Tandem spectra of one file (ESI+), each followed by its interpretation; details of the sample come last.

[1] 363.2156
81.070 21 "C6H9+", 95.049 21 "C6H7O+", 95.085 24 "C7H11+", 107.085 23 "C8H11+", 123.044 81 "C7H7O2+", 141.054 26 "C7H9O3+", 201.091 24 "C13H13O2+ loss of C8H18O3", 205.158 28 "C14H21O+ loss of C7H10O4", 223.169 60 "C14H23O2+ loss of C7H8O3", 299.200 18 "C20H27O2+ loss of CH2O2 + H2O", 309.184 37 "C21H25O2+ loss of 3 H2O", 327.195 55 "C21H27O3+ loss of 2 H2O", 345.205 86 "C21H29O4+ loss of H2O", 363.216 100 "precursor"
Interpretation: Ion formula C21H31O5+; adduct and structure open. Likely class: Prenol lipids. Estimated probability 1.00. It comes off at 5.5 min.

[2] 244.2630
57.070 10 "C4H9+ loss of C11H25NO", 62.060 20 "C2H8NO+ loss of C13H26", 70.065 1, 71.085 8 "C5H11+ loss of C10H23NO", 85.101 5 "C6H13+ loss of C9H21NO", 226.252 1, 244.263 100 "precursor"
Interpretation: Likely formula C15H33NO ([M+H]+, ion C15H34NO+). Estimated probability 0.99. It comes off at 5.5 min.
Possible structures for C15H33NO [M+H]+ (probability): 2-(tridecan-2-ylamino)ethanol, CCCCCCCCCCCC(C)NCCO, p=0.16; something else, p=0.84

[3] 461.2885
85.065 28 "C5H9O+", 95.085 13 "C7H11+", 113.059 22 "C6H9O2+", 283.169 35 "C19H23O2+ loss of C8H18O4", 301.179 14 "C19H25O3+ loss of C8H16O3", 311.200 17 "C21H27O2+ loss of C6H14O4", 406.081 16, 407.257 54 "C27H35O3+ loss of 3 H2O", 420.214 53, 425.267 73 "C27H37O4+ loss of 2 H2O", 426.271 15, 443.277 100 "C27H39O5+ loss of H2O", 444.283 17, 461.290 89 "precursor"
Interpretation: Ion formula C27H41O6+; adduct and structure open. Estimated probability 0.99. It comes off at 5.5 min.

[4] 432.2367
74.060 39 "C3H8NO+", 102.055 31 "C4H8NO2+", 120.065 100 "C4H10NO3+", 209.132 13 "C16H17+", 225.163 15 "C17H21+", 227.143 17 "C16H19O+", 249.163 21 "C19H21+ loss of C5H13NO6", 267.174 54 "C19H23O+ loss of C5H11NO5", 269.189 21 "C19H25O+ loss of C5H9NO5", 285.184 95 "C19H25O2+ loss of C5H9NO4", 313.179 31 "C20H25O3+ loss of C4H9NO3", 396.216 13 "C24H30NO4+ loss of 2 H2O", 414.226 94 "C24H32NO5+ loss of H2O", 415.229 15
Interpretation: Likely formula C24H33NO6 ([M+H]+, ion C24H34NO6+). Estimated probability 0.70. It comes off at 5.5 min.

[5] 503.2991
95.049 42 "C6H7O+", 113.059 19 "C6H9O2+", 265.158 17 "C19H21O+", 311.200 65 "C21H27O2+ loss of C8H16O5", 329.210 39 "C21H29O3+ loss of C8H14O4", 357.205 33 "C22H29O4+ loss of C7H14O3", 389.247 21 "C27H33O2+ loss of C2H10O5", 407.257 66 "C27H35O3+ loss of C2H8O4", 425.267 100 "C27H37O4+ loss of C2H6O3", 426.271 19, 443.278 17 "C27H39O5+ loss of C2H4O2", 467.279 22 "C29H39O5+ loss of 2 H2O", 485.288 40 "C29H41O6+ loss of H2O", 503.299 54 "precursor"
Interpretation: Ion formula C29H43O7+; adduct and structure open. Estimated probability 0.99. It comes off at 5.5 min.

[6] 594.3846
58.065 23 "C3H8N+", 86.060 17 "C4H8NO+", 114.055 69 "C5H8NO2+", 157.097 42 "C7H13N2O2+", 175.107 14 "C7H15N2O3+", 194.117 100 "C11H16NO2+", 199.144 17 "C10H19N2O2+", 271.165 18 "C13H23N2O4+", 340.222 13 "C17H30N3O4+", 439.290 24 "C22H39N4O5+ loss of C8H13NO2", 453.306 57 "C23H41N4O5+ loss of C7H11NO2", 467.285 24 "C23H39N4O6+ loss of C7H13NO", 481.301 50 "C24H41N4O6+ loss of C6H11NO", 594.384 53 "precursor"
Interpretation: Likely formula C30H51N5O7 ([M+H]+, ion C30H52N5O7+). Likely class: Peptidomimetics. Estimated probability 0.97. It comes off at 5.5 min.
Possible structures for C30H51N5O7 [M+H]+ (probability): Destruxin B, CCC(C)C1N=C(O)C2CCCN2C(=O)C(CC(C)C)OC(=O)CCN=C(O)C(C)N(C)C(=O)C(C(C)C)N(C)C1=O, p=0.10; Bursaphelocide-B, CCC(C)C1N=C(O)C2CCCN2C(=O)C(C(C)CC)OC(=O)CCN=C(O)C(C)N(C)C(=O)C(C(C)C)N(C)C1=O, p=0.05; something else, p=0.85

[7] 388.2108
109.101 20 "C8H13+", 126.055 19 "C6H8NO2+", 138.055 20 "C7H8NO2+", 144.065 29 "C6H10NO3+", 152.070 33 "C8H10NO2+", 173.132 48 "C13H17+", 180.065 45 "C9H10NO3+", 199.148 64 "C15H19+ loss of C7H11NO5", 298.179 36 "C19H24NO2+ loss of C3H6O3", 319.109 83, 324.195 31 "C21H26NO2+ loss of CH2O2 + H2O", 342.205 100 "C21H28NO3+ loss of CH2O2", 370.200 29 "C22H28NO4+ loss of H2O", 388.211 73 "precursor"
Interpretation: Likely formula C22H29NO5 ([M+H]+, ion C22H30NO5+). Estimated probability 0.92. It comes off at 5.5 min.

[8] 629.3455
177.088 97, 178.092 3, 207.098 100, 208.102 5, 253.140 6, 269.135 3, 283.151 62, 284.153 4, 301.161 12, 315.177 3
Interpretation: No confident match or formula. It comes off at 5.5 min.

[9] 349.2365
81.070 46 "C6H9+", 85.065 18 "C5H9O+", 95.049 23 "C6H7O+", 95.085 27 "C7H11+", 99.080 17 "C6H11O+", 109.101 32 "C8H13+", 123.044 39 "C7H7O2+", 141.054 30 "C7H9O3+", 203.106 21 "C13H15O2+ loss of C8H18O2", 209.190 26 "C14H25O+ loss of C7H8O3", 221.117 46 "C13H17O3+ loss of C8H16O", 313.215 31 "C21H29O2+ loss of 2 H2O", 331.226 37 "C21H31O3+ loss of H2O", 349.236 100 "precursor"
Interpretation: Ion formula C21H33O4+; adduct and structure open. Likely class: Prenol lipids. Estimated probability 1.00. It comes off at 5.5 min.

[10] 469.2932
95.049 34 "C6H7O+", 113.059 75 "C6H9O2+", 123.080 38 "C8H11O+", 143.085 25 "C11H11+", 171.116 32 "C13H15+", 209.132 25 "C16H17+", 249.164 35 "C19H21+", 267.174 100 "C19H23O+", 295.205 50 "C21H27O+ loss of C8H14O4", 313.216 46 "C21H29O2+ loss of C8H12O3", 391.262 94 "C27H35O2+ loss of C2H6O3", 409.273 89 "C27H37O3+ loss of C2H4O2", 451.284 53 "C29H39O4+ loss of H2O", 469.294 96 "precursor"
Interpretation: Ion formula C29H41O5+; adduct and structure open. Likely class: Steroids and steroid derivatives. Estimated probability 0.98. It comes off at 5.6 min.

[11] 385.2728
81.070 89 "C6H9+", 93.070 71 "C7H9+", 95.085 99 "C7H11+", 107.085 100 "C8H11+", 109.101 65 "C8H13+", 119.085 57 "C9H11+", 121.101 66 "C9H13+", 135.117 58 "C10H15+", 147.117 39 "C11H15+", 149.132 58 "C11H17+", 159.116 38 "C12H15+", 215.179 42 "C16H23+ loss of C9H14O3", 367.262 42 "C25H35O2+ loss of H2O", 385.273 77 "precursor"
Interpretation: Ion formula C25H37O3+; adduct and structure open. Estimated probability 1.00. It comes off at 5.6 min.

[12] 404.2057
81.070 24 "C6H9+", 95.085 26 "C7H11+", 107.085 22 "C8H11+", 152.034 79 "C7H6NO3+", 152.070 45 "C8H10NO2+", 163.148 30 "C12H19+", 170.081 39 "C8H12NO3+", 178.050 43 "C9H8NO3+", 196.060 74 "C9H10NO4+", 314.174 27 "C19H24NO3+ loss of C3H6O3", 340.190 31 "C21H26NO3+ loss of CH2O2 + H2O", 342.169 23 "C20H24NO4+ loss of C2H6O2", 358.200 69 "C21H28NO4+ loss of CH2O2", 386.195 100 "C22H28NO5+ loss of H2O"
Interpretation: Likely formula C22H29NO6 ([M+H]+, ion C22H30NO6+). Estimated probability 0.98. It comes off at 5.6 min.

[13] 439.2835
69.070 21 "C5H9+", 81.070 27 "C6H9+", 95.085 29 "C7H11+", 99.080 26 "C6H11O+", 107.085 24 "C8H11+", 109.101 23 "C8H13+", 121.101 19 "C9H13+", 123.117 20 "C9H15+", 173.096 20 "C12H13O+", 265.158 17 "C19H21O+ loss of C9H18O3", 267.174 17 "C19H23O+ loss of C9H16O3", 394.198 19, 421.274 67 "C28H37O3+ loss of H2O", 439.283 100 "precursor"
Interpretation: Ion formula C28H39O4+; adduct and structure open. Estimated probability 0.98. It comes off at 5.6 min.

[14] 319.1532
60.045 2, 79.054 2 "C6H7+", 171.029 3 "C7H7O5+ loss of C11H16", 179.033 6 "C9H7O4+ loss of C9H16O", 197.044 11 "C9H9O5+ loss of C9H14", 229.158 2 "C16H21O+ loss of C2H2O4", 245.080 2 "C14H13O4+ loss of C4H10O", 246.088 12 "C14H14O4+•", 257.153 7 "C17H21O2+ loss of CH2O3", 264.099 2 "C14H16O5+•", 272.080 7, 290.091 2, 301.143 16 "C18H21O4+ loss of H2O", 319.153 100 "precursor"
Interpretation: Likely formula C18H22O5 ([M+H]+, ion C18H23O5+). Estimated probability 0.93. It comes off at 5.6 min.

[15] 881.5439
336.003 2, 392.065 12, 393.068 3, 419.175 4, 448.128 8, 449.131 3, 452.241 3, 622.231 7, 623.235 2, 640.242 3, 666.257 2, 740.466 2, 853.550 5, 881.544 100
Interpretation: Not annotated. It comes off at 5.7 min.

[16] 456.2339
81.070 5 "C6H9+", 95.085 4 "C7H11+", 99.080 3 "C6H11O+", 107.085 4 "C8H11+", 109.101 3 "C8H13+", 121.101 3 "C9H13+", 142.047 6 "C4H9NNaO3+", 210.037 10 "C7H9NNaO5+", 287.199 4 "C17H28NaO2+ loss of C7H7NO4", 311.198 4 "C19H28NaO2+ loss of C5H7NO4", 412.208 6 "C22H31NNaO5+ loss of C2H4O", 420.214 4, 438.223 12 "C24H33NNaO5+ loss of H2O", 456.234 100 "precursor"
Interpretation: Likely formula C24H35NO6 ([M+Na]+, ion C24H35NNaO6+). Estimated probability 0.97. It comes off at 5.7 min.

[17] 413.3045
85.065 68 "C5H9O+", 113.059 40 "C6H9O2+", 143.085 18 "C11H11+", 159.116 17 "C12H15+", 182.117 49, 189.127 19 "C13H17O+", 214.107 72, 253.195 100 "C19H25+ loss of C8H16O3", 269.189 20 "C19H25O+ loss of C8H16O2", 270.193 30, 271.205 73 "C19H27O+ loss of C8H14O2", 295.169 29, 395.292 23, 413.302 68 "precursor"
Interpretation: Ion formula C27H41O3+; adduct and structure open. May be an in-source fragment. Estimated probability 1.00. It comes off at 5.7 min.

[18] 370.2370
84.044 16 "C4H6NO+", 105.070 28 "C8H9+", 109.065 8 "C7H9O+", 135.044 18 "C8H7O2+", 161.132 35 "C12H17+", 166.086 23 "C9H12NO2+", 173.132 12 "C13H17+ loss of C10H15NO3", 187.148 15 "C14H19+ loss of C9H13NO3", 192.101 14 "C11H14NO2+ loss of C12H18O", 210.112 100 "C11H16NO3+ loss of C12H16", 227.179 24 "C17H23+ loss of C6H9NO3", 229.156 8, 326.210 10 "C21H28NO2+ loss of C2H4O", 370.238 90 "precursor"
Interpretation: Ion formula C23H32NO3+; adduct and structure open. Estimated probability 0.93. It comes off at 5.7 min.

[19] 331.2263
95.049 41 "C6H7O+", 95.085 41 "C7H11+", 107.085 38 "C8H11+", 109.101 100 "C8H13+", 121.101 39 "C9H13+", 123.044 44 "C7H7O2+", 135.117 54 "C10H15+ loss of C11H16O3", 141.054 53 "C7H9O3+ loss of C14H22", 163.148 75 "C12H19+ loss of C9H12O3", 188.055 72, 191.179 53 "C14H23+ loss of C7H8O3", 304.190 46, 313.215 73 "C21H29O2+ loss of H2O", 331.226 94 "precursor"
Interpretation: Ion formula C21H31O3+; adduct and structure open. Estimated probability 0.97. It comes off at 5.7 min.

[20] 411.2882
67.054 12 "C5H7+", 85.065 58 "C5H9O+", 113.059 40 "C6H9O2+", 145.101 9 "C11H13+", 159.116 10 "C12H15+", 199.148 8 "C15H19+", 214.107 10, 251.179 14 "C19H23+ loss of C8H16O3", 269.189 100 "C19H25O+ loss of C8H14O2", 270.193 13, 297.220 13 "C21H29O+ loss of C6H10O2", 299.236 9 "C21H31O+ loss of C6H8O2", 393.278 15 "C27H37O2+ loss of H2O", 411.288 32 "precursor"
Interpretation: Ion formula C27H39O3+; adduct and structure open. Likely class: Steroids and steroid derivatives. Estimated probability 1.00. It comes off at 5.7 min.

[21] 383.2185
59.049 2, 81.070 2 "C6H9+", 93.070 2 "C7H9+", 95.085 2, 107.085 3 "C8H11+", 119.085 3 "C9H11+", 121.101 3 "C9H13+", 123.117 2 "C9H15+", 161.073 2, 177.052 36 "C8H10NaO3+", 178.055 2, 229.156 44 "C14H22NaO+ loss of C8H10O3", 230.159 3, 383.219 100 "precursor"
Interpretation: Likely formula C22H32O4 ([M+Na]+, ion C22H32NaO4+). Estimated probability 0.97. It comes off at 5.7 min.

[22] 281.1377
57.034 11 "C3H5O+", 61.029 8 "C2H5O2+", 69.033 37 "C4H5O+", 83.049 11 "C5H7O+ loss of C10H14O4", 85.028 11 "C4H5O2+ loss of C11H16O3", 91.039 8 "C3H7O3+ loss of C12H14O2", 107.085 39 "C8H11+ loss of C7H10O5", 111.044 10 "C6H7O2+ loss of C9H14O3", 119.085 7 "C9H11+ loss of C6H10O5", 129.054 10 "C6H9O3+ loss of C9H12O2", 135.080 100 "C9H11O+ loss of C6H10O4", 147.065 8 "C6H11O4+ loss of C9H10O", 226.951 9, 240.966 6
Interpretation: Ion formula C15H21O5+; adduct and structure open. Estimated probability 1.00. It comes off at 5.8 min.
Possible structures for C15H22O6 [M+H-H2O]+ (probability): Cc1ccc(C2OC(CO)C(O)C(C(O)CO)O2)cc1C, p=0.27; Cc1ccc(C2OCC(O)C(C(O)C(O)CO)O2)cc1C, p=0.09; Cc1ccc(C2OCC(O)C(C(O)C(O)CO)O2)c(C)c1, p=0.07; something else, p=0.57

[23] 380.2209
98.023 12 "C4H4NO2+", 152.070 19 "C8H10NO2+", 170.081 15 "C8H12NO3+", 211.148 14 "C16H19+ loss of C8H11NO3", 225.163 13 "C17H21+ loss of C7H9NO3", 237.163 26 "C18H21+ loss of C6H9NO3", 238.170 8, 251.179 10 "C19H23+ loss of C5H7NO3", 279.174 13 "C20H23O+ loss of C4H7NO2", 305.153 10 "C21H21O2+ loss of C3H9NO", 308.165 8 "C20H22NO2+ loss of C4H8O", 336.195 23 "C22H26NO2+ loss of C2H4O", 362.210 8 "C24H28NO2+ loss of H2O", 380.221 100 "precursor"
Interpretation: Ion formula C24H30NO3+; adduct and structure open. Estimated probability 0.97. It comes off at 5.8 min.

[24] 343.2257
67.054 13 "C5H7+", 95.049 22 "C6H7O+", 107.085 10 "C8H11+", 109.101 100 "C8H13+", 123.044 20 "C7H7O2+", 145.101 11 "C11H13+ loss of C11H18O3", 147.117 12 "C11H15+ loss of C11H16O3", 155.070 15 "C8H11O3+ loss of C14H20", 187.148 14 "C14H19+ loss of C8H12O3", 189.163 13 "C14H21+ loss of C8H10O3", 293.189 10 "C21H25O+ loss of CH6O2", 323.677 73, 325.215 10 "C22H29O2+ loss of H2O", 343.227 35 "precursor"
Interpretation: Ion formula C22H31O3+; adduct and structure open. Estimated probability 1.00. It comes off at 5.8 min.

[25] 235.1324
119.085 7 "C9H11+ loss of C5H8O3", 147.116 9 "C11H15+ loss of C3H4O3", 157.101 14 "C12H13+ loss of C2H6O3", 159.116 15 "C12H15+ loss of C2H4O3", 161.096 7 "C11H13O+ loss of C3H6O2", 175.111 17 "C12H15O+ loss of C2H4O2", 176.119 6 "C12H16O+•", 185.096 11 "C13H13O+ loss of CH6O2", 189.127 13 "C13H17O+ loss of CH2O2", 191.143 6 "C13H19O+ loss of CO2", 193.122 8 "C12H17O2+ loss of C2H2O", 203.106 10 "C13H15O2+ loss of CH4O", 217.086 6, 235.132 100 "precursor"
Interpretation: Ion formula C14H19O3+; adduct and structure open. Likely class: Pyrans. Estimated probability 1.00. It comes off at 5.8 min.

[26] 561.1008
245.044 18 "C13H9O5+", 273.039 29 "C14H9O6+", 285.039 16 "C15H9O6+", 325.034 13 "C17H9O7+", 453.097 10 "C27H17O7+ loss of C2H4O5", 469.092 15 "C27H17O8+ loss of C2H4O4", 481.091 39 "C28H17O8+ loss of CH4O4", 497.086 51 "C28H17O9+ loss of CH2O2 + H2O", 499.101 24 "C28H19O9+ loss of CH2O3", 515.096 22 "C28H19O10+ loss of CH2O2", 525.080 23 "C29H17O10+ loss of 2 H2O", 543.091 61 "C29H19O11+ loss of H2O", 544.095 9, 561.101 100 "precursor"
Interpretation: Ion formula C29H21O12+; adduct and structure open. Estimated probability 0.99. It comes off at 5.8 min.

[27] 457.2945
71.085 34 "C5H11+", 81.070 31 "C6H9+", 107.085 27 "C8H11+", 119.085 100 "C9H11+", 135.080 29 "C9H11O+", 137.132 25 "C10H17+", 188.055 32, 229.195 26 "C17H25+", 259.132 25 "C16H19O3+ loss of C12H22O2", 398.232 33, 407.257 42 "C27H35O3+ loss of CH6O2", 425.267 30 "C27H37O4+ loss of CH4O", 439.285 34 "C28H39O4+ loss of H2O", 457.293 64 "precursor"
Interpretation: Ion formula probably C28H41O5+. Estimated probability 0.89. It comes off at 5.8 min.

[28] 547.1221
201.054 8 "C12H9O3+", 203.070 18 "C12H11O3+", 219.065 17 "C12H11O4+", 231.065 36 "C13H11O4+", 243.065 78 "C14H11O4+", 247.060 25 "C13H11O5+", 257.044 24 "C14H9O5+", 259.059 15 "C14H11O5+", 271.060 32 "C15H11O5+", 272.067 83 "C15H12O5+•", 273.075 100 "C15H13O5+", 274.078 8, 275.055 9 "C14H11O6+", 529.112 24 "C29H21O10+ loss of H2O"
Interpretation: Ion formula C29H23O11+; adduct and structure open. Estimated probability 1.00. It comes off at 5.8 min.

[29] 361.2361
67.054 15 "C5H7+", 81.070 19 "C6H9+", 95.049 40 "C6H7O+", 107.085 16 "C8H11+", 109.101 100 "C8H13+", 119.085 20 "C9H11+", 123.044 47 "C7H7O2+", 133.101 16 "C10H13+", 145.101 29 "C11H13+", 147.116 22 "C11H15+", 155.070 30 "C8H11O3+", 187.148 34 "C14H19+ loss of C8H14O4", 189.163 28 "C14H21+ loss of C8H12O4", 343.226 57 "C22H31O3+ loss of H2O"
Interpretation: Ion formula C22H33O4+; adduct and structure open. Likely class: Prenol lipids. Estimated probability 1.00. It comes off at 5.8 min.

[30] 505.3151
121.063 5, 173.095 5 "C12H13O+", 225.127 5 "C16H17O+", 247.169 10 "C16H23O2+", 341.210 25 "C22H29O3+ loss of C7H16O4", 387.231 5 "C27H31O2+ loss of C2H14O5", 405.243 6 "C27H33O3+ loss of C2H12O4", 419.257 14 "C28H35O3+ loss of CH10O4", 437.267 100 "C28H37O4+ loss of CH8O3", 438.271 15, 455.278 7 "C28H39O5+ loss of CH6O2", 469.293 31 "C29H41O5+ loss of 2 H2O", 487.304 30 "C29H43O6+ loss of H2O", 505.316 30 "precursor"
Interpretation: Ion formula C29H45O7+; adduct and structure open. Estimated probability 0.99. It comes off at 5.8 min.

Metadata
Organism: Alternaria
Mass spectrometer: Q Exactive
Material: fungal culture extract
Method: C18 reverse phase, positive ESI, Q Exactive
Time: 3 weeks
Extract: ethyl acetate
Dataset: Chemical and Genetic Fungal Diversity
Tags: LCMS, ALTERNARIA
